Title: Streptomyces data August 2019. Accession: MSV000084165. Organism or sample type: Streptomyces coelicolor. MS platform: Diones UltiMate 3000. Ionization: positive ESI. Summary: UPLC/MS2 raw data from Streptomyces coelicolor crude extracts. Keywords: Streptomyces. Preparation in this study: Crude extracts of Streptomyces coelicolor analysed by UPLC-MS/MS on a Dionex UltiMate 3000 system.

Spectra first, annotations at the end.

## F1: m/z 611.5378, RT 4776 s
strong (>30%): 115.0869 [C5H11N2O+] 70.0660 [C4H8N+]
medium (5-30%): 351.2999 [C21H39N2O2+] 369.3114 [C21H41N2O3+] 116.0709 [C5H10NO2+] 352.2847 [C21H38NO3+] 333.2898 [C21H37N2O+]
## F2: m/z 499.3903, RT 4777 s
strong (>30%): 278.2115 [C17H28NO2+] 454.3683 [C30H48NO2+] 499.3904 [C31H51N2O3+ precursor] 482.3637 [C31H48NO3+]
medium (5-30%): 224.2006 [C14H26NO+] 481.3762 292.2270 [C18H30NO2+] 266.2116 [C16H28NO2+] 146.1896 242.7278 177.1634 [C13H21+]
weak (<5%): 140.8842
## F3: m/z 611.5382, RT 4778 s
strong (>30%): 115.0869 [C5H11N2O+] 70.0660 [C4H8N+]
medium (5-30%): 351.3004 [C21H39N2O2+] 369.3111 [C21H41N2O3+] 116.0709 [C5H10NO2+] 352.2847 [C21H38NO3+] 333.2896 [C21H37N2O+]
weak (<5%): 133.0975 [C5H13N2O2+]

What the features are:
F1 (611.5378): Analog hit: a known compound | CCCCCCCCCCCCCCC(=O)OC(CCCCCCC)CCCCCCC(=O)NC(CCCN)C(=O)O | [M+H]+ | delta +14.0157 | +CH2. Formula C36H70N2O5, [M+H]+. Probably one more CH2 (methylated form or homolog); the site is not known. The scaffold is a hypothesis.
F2 (499.3903): Formula only (level 4): ion C31H51N2O3+; adduct uncertain.
F3 (611.5382): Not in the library, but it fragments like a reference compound (CCCCCCCCCCCCCCC(=O)OC(CCCCCCC)CCCCCCC(=O)NC(CCCN)C(=O)O) offset by +14.0157 = +CH2. Formula C36H70N2O5, [M+H]+. Suggests one more CH2 (methylated form or homolog). The formula is firmer than the structure.
